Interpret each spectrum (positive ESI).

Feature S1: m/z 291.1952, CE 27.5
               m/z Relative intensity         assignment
           55.0551                 49            C4H7+
           67.0550                 37            C5H7+
           79.0549                 56            C6H7+
           81.0705                 58            C6H9+
           91.0548                 66            C7H7+
           93.0705                 28 C7H9+ (C11H18O3 lost)
          105.0702                 32 C8H9+ (C10H18O3 lost)
          117.0702                 30 C9H9+ (C9H18O3 lost)
          119.0858                 73 C9H11+ (C9H16O3 lost)
          131.0856                 32 C10H11+ (C8H16O3 lost)
          145.1012                 27 C11H13+ (C7H14O3 lost)
          147.0805                 48 C10H11O+ (C8H16O2 lost)
          273.1847                100 C18H25O2+ (H2O lost)
          291.1953                 63 C18H27O3+ precursor
Annotation?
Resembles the [M+H]+ spectrum of FA 18:4;O (m/z 293.2111); the precursor differs by -H2. Formula C18H26O3, [M+H]+. Suggests two fewer hydrogens (one more ring or double bond). The scaffold is a hypothesis.

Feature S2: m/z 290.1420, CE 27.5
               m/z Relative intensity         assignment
           55.0552                  6            C4H7+
           57.0343                  7           C3H5O+
           58.9958                  5           C2H3S+
           67.0551                 18            C5H7+
           76.0223                 31          C2H6NS+
           84.0451                  6          C4H6NO+
          105.0009                  6 C3H5O2S+ (C10H19NO2 lost)
          109.1015                  9 C8H13+ (C5H11NO4S lost)
          118.0324                 13 C4H8NOS+ (C9H16O3 lost)
          122.0272                100 C3H8NO2S+ (C10H16O2 lost)
          127.1120                 25 C8H15O+ (C5H9NO3S lost)
          146.0270                  9 C5H8NO2S+ (C8H16O2 lost)
          159.0836                 11 C8H15OS+ (C5H9NO3 lost)
          164.0376                 68 C5H10NO3S+ (C8H14O lost)
Annotation?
Likely formula C13H23NO4S ([M+H]+, ion C13H24NO4S+). Class: Carboxylic acids and derivatives. (p = 0.90).

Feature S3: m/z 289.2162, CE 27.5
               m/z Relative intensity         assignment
           55.0551                 23            C4H7+
           79.0548                 17            C6H7+
           81.0705                 22            C6H9+
           91.0547                 26 C7H7+ (C12H22O2 lost)
           93.0704                 23 C7H9+ (C12H20O2 lost)
          105.0702                 45 C8H9+ (C11H20O2 lost)
          107.0859                 19 C8H11+ (C11H18O2 lost)
          119.0857                 38 C9H11+ (C10H18O2 lost)
          121.0649                 17 C8H9O+ (C11H20O lost)
          133.1012                 20 C10H13+ (C9H16O2 lost)
          145.1012                 15 C11H13+ (C8H16O2 lost)
          147.1167                 18 C11H15+ (C8H14O2 lost)
          261.2212                 18 C18H29O+ (CO lost)
          289.2157                100 C19H29O2+ precursor
Identity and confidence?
Ion formula C19H29O2+; adduct and structure open. (p = 1.00).

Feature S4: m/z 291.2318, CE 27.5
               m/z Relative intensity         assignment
           67.0551                 46            C5H7+
           79.0549                 85            C6H7+
           81.0705                 76            C6H9+
           91.0547                 41            C7H7+
           93.0704                100 C7H9+ (C12H22O2 lost)
           95.0860                 35 C7H11+ (C12H20O2 lost)
          105.0703                 28 C8H9+ (C11H22O2 lost)
          107.0859                 57 C8H11+ (C11H20O2 lost)
          109.0652                 30 C7H9O+ (C12H22O lost)
          119.0857                 29 C9H11+ (C10H20O2 lost)
          121.1014                 46 C9H13+ (C10H18O2 lost)
          135.1168                 51 C10H15+ (C9H16O2 lost)
          149.1325                 26 C11H17+ (C8H14O2 lost)
          291.2315                 65 C19H31O2+ precursor
What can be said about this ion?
Ion formula C19H31O2+; adduct and structure open. (p = 1.00).

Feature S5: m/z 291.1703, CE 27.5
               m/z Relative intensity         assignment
           72.0451                 21          C3H6NO+
          118.0654                 10 C8H8N+ (C8H15NO3 lost)
          132.0807                  4 C9H10N+ (C7H13NO3 lost)
          146.0963                  3 C10H12N+ (C6H11NO3 lost)
          176.1433                 79 C12H18N+ (C4H5NO3 lost)
          202.1588                 32 C14H20N+ (C2H3NO3 lost)
          229.1696                  5 C15H21N2+ (CH2O3 lost)
          245.1646                 11 C15H21N2O+ (CH2O2 lost)
          247.1804                 26 C15H23N2O+ (CO2 lost)
          273.1593                  7 C16H21N2O2+ (H2O lost)
          274.1435                 30 C16H20NO3+ (NH3 lost)
          291.1698                100 C16H23N2O3+ precursor
Which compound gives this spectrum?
Ion formula C16H23N2O3+; adduct and structure open. (p = 0.98).

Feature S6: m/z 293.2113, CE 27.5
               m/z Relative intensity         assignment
           55.0552                 16            C4H7+
           67.0551                 25            C5H7+
           79.0550                 29            C6H7+
           81.0706                 39            C6H9+
           91.0548                 20            C7H7+
           93.0705                 28            C7H9+
           95.0861                 23 C7H11+ (C11H18O3 lost)
          105.0705                 22 C8H9+ (C10H20O3 lost)
          107.0860                 32 C8H11+ (C10H18O3 lost)
          109.0653                 13 C7H9O+ (C11H20O2 lost)
          119.0857                 13 C9H11+ (C9H18O3 lost)
          131.0857                 17 C10H11+ (C8H18O3 lost)
          275.2008                100 C18H27O2+ (H2O lost)
          293.2111                 92 C18H29O3+ precursor
Which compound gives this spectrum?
Likely formula C18H28O3 ([M+H]+, ion C18H29O3+). Class: Fatty Acyls. (p = 0.81).

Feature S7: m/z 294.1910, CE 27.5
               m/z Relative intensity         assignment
           55.0551                 84            C4H7+
           59.0500                 75           C3H7O+
           67.0550                 32            C5H7+
           69.0706                 17            C5H9+
           71.0499                 36           C4H7O+
           79.0550                 26            C6H7+
           81.0705                 29            C6H9+
           83.0862                 39           C6H11+
           87.0447                100          C4H7O2+
           93.0704                 21            C7H9+
           97.1017                 75 C7H13+ (C6H15NO6 lost)
           99.0444                 29 C5H7O2+ (C8H21NO4 lost)
          107.0860                 24 C8H11+ (C5H17NO6 lost)
          125.0962                 58 C8H13O+ (C5H15NO5 lost)
What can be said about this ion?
Likely formula C13H24O6 ([M+NH4]+, ion C13H28NO6+). (p = 0.97).

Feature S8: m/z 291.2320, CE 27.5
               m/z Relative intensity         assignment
           55.0551                 23            C4H7+
           67.0551                 39            C5H7+
           79.0549                 78            C6H7+
           81.0706                 62            C6H9+
           91.0548                 37            C7H7+
           93.0705                100 C7H9+ (C12H22O2 lost)
           95.0861                 38 C7H11+ (C12H20O2 lost)
          105.0704                 23 C8H9+ (C11H22O2 lost)
          107.0859                 60 C8H11+ (C11H20O2 lost)
          119.0858                 33 C9H11+ (C10H20O2 lost)
          121.1014                 52 C9H13+ (C10H18O2 lost)
          135.1169                 60 C10H15+ (C9H16O2 lost)
          149.1326                 36 C11H17+ (C8H14O2 lost)
          291.2317                 79 C19H31O2+ precursor
Which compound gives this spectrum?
Ion formula C19H31O2+; adduct and structure open. (p = 1.00).

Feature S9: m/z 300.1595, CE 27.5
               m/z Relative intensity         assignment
           91.0547                  4            C7H7+
          105.0702                  4 C8H9+ (C10H13NO3 lost)
          115.0545                  5 C9H7+ (C9H15NO3 lost)
          121.0650                 92 C8H9O+ (C10H13NO2 lost)
          123.0443                  9 C7H7O2+ (C11H15NO lost)
          135.0805                  8 C9H11O+ (C9H11NO2 lost)
          143.0491                 12 C10H7O+ (C8H15NO2 lost)
          159.0805                  5 C11H11O+ (C7H11NO2 lost)
          161.0598                 19 C10H9O2+ (C8H13NO lost)
          178.0869                  4 C10H12NO2+ (C8H10O lost)
          269.1172                 14 C17H17O3+ (CH5N lost)
          300.1591                100 C18H22NO3+ precursor
Which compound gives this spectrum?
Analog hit: N,O-dimethylcoclaurine | COc1ccc(CC2c3cc(O)c(OC)cc3CCN2C)cc1 | [M+H]+ | delta -14.0157 | -CH2. That gives C18H21NO3 ([M+H]+). Probably one CH2 fewer (demethylated form or lower homolog); the site is not known. The scaffold is a hypothesis.

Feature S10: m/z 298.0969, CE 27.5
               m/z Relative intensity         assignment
           61.0115                  6           C2H5S+
          136.0618                100 C5H6N5+ protonated adenine
          298.0965                  4 C11H16N5O3S+ precursor
What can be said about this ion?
[M+H]+, C11H15N5O3S, CSCC1OC(n2cnc3c(N)ncnc32)C(O)C1O, 5'-methylthioadenosine [level 2]. Class: Nucleosides, nucleotides, and analogues > 5-deoxyribonucleosides.

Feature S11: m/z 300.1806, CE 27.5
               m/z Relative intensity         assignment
           86.0607                  2          C4H8NO+
           86.0971                  2
           96.0813                  3          C6H10N+
          107.0495                  2
          108.0811                  3 C7H10N+ (C8H16O5 lost)
          110.0967                  2
          120.0809                 10 C8H10N+ (C7H16O5 lost)
          121.0888                  4
          122.0967                  9
          124.0758                  2
          138.0913                  3 C8H12NO+ (C7H14O4 lost)
          139.0992                 13
          156.1020                 43 C8H14NO2+ (C7H12O3 lost)
          300.1807                100 C15H26NO5+ precursor
Which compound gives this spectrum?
[M+H]+ of C15H25NO5. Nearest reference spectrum Rinderine, CC(C)C(O)(C(=O)OCC1=CCN2CCC(O)C12)C(C)O; the fit is partial, so an isomer is as likely. Belongs to Alkaloids and derivatives. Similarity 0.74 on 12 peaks.

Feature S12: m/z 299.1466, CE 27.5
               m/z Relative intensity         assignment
           69.0342                  3           C4H5O+
           81.0704                  3            C6H9+
           91.0547                  3            C7H7+
           93.0703                  3            C7H9+
          105.0703                  4 C8H9+ (C5H15NaO6 lost)
          107.0859                  5 C8H11+ (C5H13NaO6 lost)
          119.0856                  3 C9H11+ (C4H13NaO6 lost)
          121.0288                  3 C7H5O2+ (C6H19NaO4 lost)
          133.1010                  2 C10H13+ (C3H11NaO6 lost)
          135.0807                  3 C9H11O+ (C4H13NaO5 lost)
          239.1252                  4 C11H20NaO4+ (C2H4O2 lost)
          267.1201                 40 C12H20NaO5+ (CH4O lost)
          281.1359                  4 C13H22NaO5+ (H2O lost)
          299.1464                100 C13H24NaO6+ precursor
Annotation?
Likely formula C13H24O6 ([M+Na]+, ion C13H24NaO6+). (p = 0.96).

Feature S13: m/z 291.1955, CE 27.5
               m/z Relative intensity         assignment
           67.0550                 20            C5H7+
           69.0706                 15            C5H9+
           79.0549                 33            C6H7+
           81.0342                 17           C5H5O+
           81.0705                 70            C6H9+
           91.0547                 21            C7H7+
           93.0704                 22 C7H9+ (C11H18O3 lost)
           95.0497                 12 C6H7O+ (C12H20O2 lost)
          105.0702                 17 C8H9+ (C10H18O3 lost)
          107.0495                 53 C7H7O+ (C11H20O2 lost)
          109.0651                 31 C7H9O+ (C11H18O2 lost)
          149.0960                 21 C10H13O+ (C8H14O2 lost)
          273.1848                 16 C18H25O2+ (H2O lost)
          291.1950                100 C18H27O3+ precursor
Best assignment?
Ion formula C18H27O3+; adduct and structure open. (p = 1.00).

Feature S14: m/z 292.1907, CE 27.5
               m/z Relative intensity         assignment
           91.0548                  1            C7H7+
           92.0500                  3           C6H6N+
          106.0656                  1 C7H8N+ (C10H18O3 lost)
          118.0654                 13 C8H8N+ (C9H18O3 lost)
          119.0736                  1
          130.0653                  1 C9H8N+ (C8H18O3 lost)
          132.0806                  1 C9H10N+ (C8H16O3 lost)
          136.0617                  6
          162.0913                 12 C10H12NO+ (C7H14O2 lost)
          163.0991                  3       C10H13NO+•
          202.1592                  2 C14H20N+ (C3H6O3 lost)
          230.1539                 18 C15H20NO+ (C2H6O2 lost)
          248.1654                  1 C15H22NO2+ (C2H4O lost)
          292.1906                100 C17H26NO3+ precursor
What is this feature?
Likely formula C17H25NO3 ([M+H]+, ion C17H26NO3+). (p = 0.75).

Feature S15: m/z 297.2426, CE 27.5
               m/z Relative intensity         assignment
           57.0708                 29            C4H9+
           67.0551                 33            C5H7+
           81.0706                 34            C6H9+
           85.1018                 73           C6H13+
           91.0548                 22            C7H7+
           95.0861                 23           C7H11+
           98.9758                 14
          113.0964                100 C7H13O+ (C11H20O2 lost)
          133.1013                 42 C10H13+ (C8H20O3 lost)
          149.1326                 29 C11H17+ (C7H16O3 lost)
          167.1431                 17 C11H19O+ (C7H14O2 lost)
          261.2218                 20 C18H29O+ (2 H2O lost)
          274.9753                 16
          279.2320                 79 C18H31O2+ (H2O lost)
Annotation?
Ion formula C18H33O3+; adduct and structure open. Class: Fatty Acyls. (p = 1.00).

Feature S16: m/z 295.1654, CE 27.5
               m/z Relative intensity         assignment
           69.0343                  4           C4H5O+
           85.0290                 15          C4H5O2+
           86.0970                  5          C5H12N+
           91.0548                 20            C7H7+
           97.0289                  4 C5H5O2+ (C10H18N2O2 lost)
          119.0494                 15 C8H7O+ (C7H16N2O3 lost)
          136.0757                100 C8H10NO+ (C7H13NO3 lost)
          145.0495                  4 C6H9O4+ (C9H14N2 lost)
          295.1653                  9 C15H23N2O4+ precursor
Annotation?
H-Tyr-Leu-OH, CC(C)CC(NC(=O)C(N)Cc1ccc(O)cc1)C(=O)O or a close isomer (C15H22N2O4, [M+H]+). Class: Carboxylic acids and derivatives. (p = 0.92).
Chance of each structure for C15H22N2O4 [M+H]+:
  H-Tyr-Leu-OH, CC(C)CC(NC(=O)C(N)Cc1ccc(O)cc1)C(=O)O: 0.39
  H-Tyr-Ile-OH, CCC(C)C(NC(=O)C(N)Cc1ccc(O)cc1)C(=O)O: 0.09
  other: 0.52

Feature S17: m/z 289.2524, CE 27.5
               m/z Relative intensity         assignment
           55.0551                  2            C4H7+
           67.0550                  2            C5H7+
           69.0706                  4            C5H9+
           79.0549                  2            C6H7+
           81.0705                  4            C6H9+
           93.0704                  4 C7H9+ (C13H24O lost)
           95.0860                  2 C7H11+ (C13H22O lost)
          105.0703                  2 C8H9+ (C12H24O lost)
          107.0859                  3 C8H11+ (C12H22O lost)
          109.0652                  3 C7H9O+ (C13H24 lost)
          121.0650                  3 C8H9O+ (C12H24 lost)
          135.0805                  3 C9H11O+ (C11H22 lost)
          177.1274                  3 C12H17O+ (C8H16 lost)
          289.2522                100 C20H33O+ precursor
Best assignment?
Ion formula C20H33O+; adduct and structure open. (p = 1.00).

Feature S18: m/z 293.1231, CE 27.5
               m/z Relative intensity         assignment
           57.0344                 23           C3H5O+
           57.0708                 17            C4H9+
           69.0343                 99           C4H5O+
           81.0341                 30           C5H5O+
           83.0498                 22           C5H7O+
           85.0290                 38          C4H5O2+
           85.0654                 25           C5H9O+
           97.0289                100 C5H5O2+ (C7H16O6 lost)
           99.0445                 14 C5H7O2+ (C7H14O6 lost)
          103.0758                 74 C5H11O2+ (C7H10O6 lost)
          109.0288                 26 C6H5O2+ (C6H16O6 lost)
          127.0391                 93 C6H7O3+ (C6H14O5 lost)
          145.0495                 60 C6H9O4+ (C6H12O4 lost)
          213.0757                 21 C10H13O5+ (C2H8O3 lost)
Annotation?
Ion formula C12H21O8+; adduct and structure open. (p = 0.99).

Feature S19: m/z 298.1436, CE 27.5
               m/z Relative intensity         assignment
           91.0551                  1            C7H7+
          121.0650                  6 C8H9O+ (C10H11NO2 lost)
          160.0758                  2 C10H10NO+ (C8H10O2 lost)
          176.0705                  3 C10H10NO2+ (C8H10O lost)
          177.0785                  3      C10H11NO2+•
          190.0863                  2 C11H12NO2+ (C7H8O lost)
          209.0963                  1 C15H13O+ (C3H7NO2 lost)
          240.1018                  1 C15H14NO2+ (C3H6O lost)
          254.1178                  3 C16H16NO2+ (C2H4O lost)
          255.1248                  1      C16H17NO2+•
          268.0965                  3 C16H14NO3+ (C2H6 lost)
          282.1126                  2 C17H16NO3+ (CH4 lost)
          283.1202                  8      C17H17NO3+•
          298.1436                100 C18H20NO3+ precursor
Which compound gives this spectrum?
Likely formula C18H19NO3 ([M+H]+, ion C18H20NO3+). Class: Isoquinolines and derivatives. (p = 0.86).
Chance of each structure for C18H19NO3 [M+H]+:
  COc1ccc(CC2=NCCc3cc(O)c(OC)cc32)cc1: 0.19
  COc1ccc(CC2=NCCc3cc(OC)c(O)cc32)cc1 (in silico): 0.18
  other: 0.63

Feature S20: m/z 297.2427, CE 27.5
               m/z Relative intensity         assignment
           57.0708                 29            C4H9+
           67.0551                 33            C5H7+
           81.0706                 30            C6H9+
           85.1019                 72           C6H13+
           91.0549                 20            C7H7+
           93.0706                 15            C7H9+
           95.0861                 22           C7H11+
          107.0860                 12 C8H11+ (C10H22O3 lost)
          113.0965                100 C7H13O+ (C11H20O2 lost)
          133.1013                 43 C10H13+ (C8H20O3 lost)
          149.1326                 30 C11H17+ (C7H16O3 lost)
          167.1432                 14 C11H19O+ (C7H14O2 lost)
          261.2218                 20 C18H29O+ (2 H2O lost)
          279.2320                 80 C18H31O2+ (H2O lost)
What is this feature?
Ion formula C18H33O3+; adduct and structure open. Class: Fatty Acyls. (p = 1.00).

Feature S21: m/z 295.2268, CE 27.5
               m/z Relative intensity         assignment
           57.0707                 33            C4H9+
           67.0550                 32            C5H7+
           79.0549                 29            C6H7+
           81.0705                 33            C6H9+
           85.1018                 79           C6H13+
           91.0548                 35            C7H7+
           93.0703                 27            C7H9+
           95.0859                 29           C7H11+
          105.0702                 21 C8H9+ (C10H22O3 lost)
          107.0495                 26 C7H7O+ (C11H24O2 lost)
          113.0964                100 C7H13O+ (C11H18O2 lost)
          165.1275                 54 C11H17O+ (C7H14O2 lost)
          277.2162                 62 C18H29O2+ (H2O lost)
          295.2277                 25 C18H31O3+ precursor
What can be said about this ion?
Ion formula C18H31O3+; adduct and structure open. (p = 1.00).
Chance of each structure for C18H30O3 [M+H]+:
  8-(5-hexylfuran-2-yl)octanoic acid, CCCCCCc1ccc(CCCCCCCC(=O)O)o1: 0.23
  other: 0.77

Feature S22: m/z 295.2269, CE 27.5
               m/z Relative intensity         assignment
           55.0551                 20            C4H7+
           67.0551                 41            C5H7+
           69.0706                 35            C5H9+
           79.0549                 32            C6H7+
           81.0341                 56           C5H5O+
           81.0705                 38            C6H9+
           83.0498                 18           C5H7O+
           91.0548                 19            C7H7+
           93.0704                 34            C7H9+
           95.0497                 32           C6H7O+
          105.0703                 19 C8H9+ (C10H22O3 lost)
          107.0858                 24 C8H11+ (C10H20O3 lost)
          151.1117                 29 C10H15O+ (C8H16O2 lost)
          277.2162                100 C18H29O2+ (H2O lost)
Annotation?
Ion formula C18H31O3+; adduct and structure open. (p = 1.00).

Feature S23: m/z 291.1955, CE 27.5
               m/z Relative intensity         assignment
           55.0551                 24            C4H7+
           67.0551                 40            C5H7+
           79.0549                 45            C6H7+
           81.0706                 59            C6H9+
           91.0548                 30            C7H7+
           93.0705                 28 C7H9+ (C11H18O3 lost)
           95.0497                 30 C6H7O+ (C12H20O2 lost)
          105.0703                 23 C8H9+ (C10H18O3 lost)
          107.0859                 21 C8H11+ (C10H16O3 lost)
          109.0652                 27 C7H9O+ (C11H18O2 lost)
          119.0858                 26 C9H11+ (C9H16O3 lost)
          135.0805                 26 C9H11O+ (C9H16O2 lost)
          273.1848                 34 C18H25O2+ (H2O lost)
          291.1955                100 C18H27O3+ precursor
Identity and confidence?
Ion formula C18H27O3+; adduct and structure open. (p = 1.00).

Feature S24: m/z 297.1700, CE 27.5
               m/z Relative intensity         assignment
           69.0343                 55           C4H5O+
           81.0706                 52            C6H9+
           85.0291                 70          C4H5O2+
           93.0705                 99            C7H9+
           95.0861                 41           C7H11+
           97.0290                 37          C5H5O2+
          105.0704                 59 C8H9+ (C8H16O5 lost)
          107.0860                 96 C8H11+ (C8H14O5 lost)
          119.0859                 37 C9H11+ (C7H14O5 lost)
          121.1015                 65 C9H13+ (C7H12O5 lost)
          133.1014                 38 C10H13+ (C6H12O5 lost)
          135.1170                100 C10H15+ (C6H10O5 lost)
          153.1274                 51 C10H17O+ (C6H8O4 lost)
          297.1687                 55 C16H25O5+ precursor
Annotation?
Ion formula C16H25O5+; adduct and structure open. (p = 1.00).

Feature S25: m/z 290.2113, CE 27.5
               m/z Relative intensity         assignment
           69.0707                  3            C5H9+
           73.0292                  2          C3H5O2+
          118.0654                  9 C8H8N+ (C10H20O2 lost)
          132.0808                  3 C9H10N+ (C9H18O2 lost)
          146.0963                  3 C10H12N+ (C8H16O2 lost)
          176.1433                 40 C12H18N+ (C6H10O2 lost)
          290.2112                100 C18H28NO2+ precursor
Best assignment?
Ion formula C18H28NO2+; adduct and structure open. Class: Pyridines and derivatives. (p = 0.99).

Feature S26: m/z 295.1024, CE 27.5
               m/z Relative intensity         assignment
           57.0343                 23           C3H5O+
           69.0342                100           C4H5O+
           73.0291                  7          C3H5O2+
           81.0342                 17           C5H5O+
           85.0290                 61          C4H5O2+
           87.0446                 44          C4H7O2+
           97.0289                 59 C5H5O2+ (C6H14O7 lost)
           99.0445                 14 C5H7O2+ (C6H12O7 lost)
          103.0394                  8 C4H7O3+ (C7H12O6 lost)
          115.0393                 52 C5H7O3+ (C6H12O6 lost)
          127.0391                 12 C6H7O3+ (C5H12O6 lost)
          133.0496                 53 C5H9O4+ (C6H10O5 lost)
          145.0495                 22 C6H9O4+ (C5H10O5 lost)
          151.0391                  7 C8H7O3+ (C3H12O6 lost)
Identity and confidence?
Ion formula C11H19O9+; adduct and structure open. (p = 1.00).

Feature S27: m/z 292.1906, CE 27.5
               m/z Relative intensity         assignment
           91.0548                  1            C7H7+
           92.0500                  4           C6H6N+
          106.0655                  2 C7H8N+ (C10H18O3 lost)
          117.0575                  1
          118.0654                 14 C8H8N+ (C9H18O3 lost)
          119.0734                  2
          130.0650                  1 C9H8N+ (C8H18O3 lost)
          132.0811                  2 C9H10N+ (C8H16O3 lost)
          162.0914                 13 C10H12NO+ (C7H14O2 lost)
          163.0991                  3       C10H13NO+•
          202.1589                  3 C14H20N+ (C3H6O3 lost)
          230.1538                 17 C15H20NO+ (C2H6O2 lost)
          248.1641                  1 C15H22NO2+ (C2H4O lost)
          292.1902                100 C17H26NO3+ precursor
What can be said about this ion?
Likely formula C17H25NO3 ([M+H]+, ion C17H26NO3+). (p = 0.75).

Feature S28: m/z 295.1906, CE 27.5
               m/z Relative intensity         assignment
           55.0187                 14           C3H3O+
           55.0551                  7            C4H7+
           67.0550                 10            C5H7+
           79.0550                  7            C6H7+
           81.0706                 31            C6H9+
           95.0861                  7           C7H11+
          109.0652                 12 C7H9O+ (C10H18O3 lost)
          111.0443                 13 C6H7O2+ (C11H20O2 lost)
          111.0807                 10 C7H11O+ (C10H16O3 lost)
          137.0598                100 C8H9O2+ (C9H18O2 lost)
          231.1742                  9 C16H23O+ (CH2O2 + H2O lost)
          249.1849                 11 C16H25O2+ (CH2O2 lost)
          277.1799                 51 C17H25O3+ (H2O lost)
          277.2156                 12
Best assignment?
Ion formula C17H27O4+; adduct and structure open. (p = 0.99).

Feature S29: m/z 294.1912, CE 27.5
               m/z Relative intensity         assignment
           55.0551                 28            C4H7+
           59.0500                100           C3H7O+
           67.0550                 11            C5H7+
           69.0706                  6            C5H9+
           71.0500                  9           C4H7O+
           79.0549                  9            C6H7+
           81.0705                 11            C6H9+
           83.0861                 11           C6H11+
           87.0446                 38          C4H7O2+
           93.0705                  8            C7H9+
           97.1016                 17 C7H13+ (C6H15NO6 lost)
          107.0859                  8 C8H11+ (C5H17NO6 lost)
          125.0964                 12 C8H13O+ (C5H15NO5 lost)
          149.1320                  9 C11H17+ (C2H11NO6 lost)
Annotation?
Likely formula C13H24O6 ([M+NH4]+, ion C13H28NO6+). (p = 0.97).

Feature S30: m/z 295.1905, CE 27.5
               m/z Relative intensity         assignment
           55.0186                  6           C3H3O+
           67.0551                  5            C5H7+
           81.0706                 29            C6H9+
           95.0861                  5           C7H11+
          109.0652                 11 C7H9O+ (C10H18O3 lost)
          111.0444                 11 C6H7O2+ (C11H20O2 lost)
          137.0598                100 C8H9O2+ (C9H18O2 lost)
          147.1170                  4 C11H15+ (C6H12O4 lost)
          161.0962                  5 C11H13O+ (C6H14O3 lost)
          203.1795                  5 C15H23+ (C2H4O4 lost)
          231.1744                  8 C16H23O+ (CH2O2 + H2O lost)
          249.1852                 11 C16H25O2+ (CH2O2 lost)
          277.1798                 55 C17H25O3+ (H2O lost)
          295.1914                  6 C17H27O4+ precursor
Identity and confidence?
Likely formula C17H26O4 ([M+H]+, ion C17H27O4+). (p = 0.84).

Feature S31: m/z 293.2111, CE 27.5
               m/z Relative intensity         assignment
           55.0551                 37            C4H7+
           67.0550                 63            C5H7+
           79.0549                 54            C6H7+
           81.0705                100            C6H9+
           91.0548                 47            C7H7+
           93.0704                 44            C7H9+
           95.0497                 49 C6H7O+ (C12H22O2 lost)
           95.0860                 43 C7H11+ (C11H18O3 lost)
          105.0702                 49 C8H9+ (C10H20O3 lost)
          107.0859                 47 C8H11+ (C10H18O3 lost)
          119.0856                 38 C9H11+ (C9H18O3 lost)
          133.1012                 45 C10H13+ (C8H16O3 lost)
          275.2005                 98 C18H27O2+ (H2O lost)
          293.2106                 68 C18H29O3+ precursor
Identity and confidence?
Ion formula C18H29O3+; adduct and structure open. Class: Fatty Acyls. (p = 1.00).

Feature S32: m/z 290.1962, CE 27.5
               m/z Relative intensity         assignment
           62.0609                 18          C2H8NO+
           70.0659                  5           C4H8N+
           72.0451                 10          C3H6NO+
           81.0705                  9            C6H9+
           86.0607                  7          C4H8NO+
           98.0604                  5 C5H8NO+ (C9H20O4 lost)
          100.0760                  5 C5H10NO+ (C9H18O4 lost)
          104.0712                  8 C4H10NO2+ (C10H18O3 lost)
          210.1488                 27 C12H20NO2+ (C2H8O3 lost)
          211.1332                 14 C12H19O3+ (C2H9NO2 lost)
          228.1593                 54 C12H22NO3+ (C2H6O2 lost)
          246.1701                 13 C12H24NO4+ (C2H4O lost)
          254.1747                  9 C14H24NO3+ (2 H2O lost)
          272.1854                100 C14H26NO4+ (H2O lost)
Annotation?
Likely formula C14H27NO5 ([M+H]+, ion C14H28NO5+). (p = 0.95).

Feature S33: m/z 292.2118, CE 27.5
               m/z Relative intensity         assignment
           74.0608                  4          C3H8NO+
           81.0706                  5            C6H9+
          194.1540                  6 C12H20NO+ (C2H10O4 lost)
          212.1644                 19 C12H22NO2+ (C2H8O3 lost)
          230.1751                100 C12H24NO3+ (C2H6O2 lost)
          274.2013                 10 C14H28NO4+ (H2O lost)
          292.2152                  4 C14H30NO5+ precursor
Annotation?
Likely formula C14H29NO5 ([M+H]+, ion C14H30NO5+). (p = 0.99).

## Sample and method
Source given for the study: Rostellularia procumbens
Instrument: Q Exactive
Dataset: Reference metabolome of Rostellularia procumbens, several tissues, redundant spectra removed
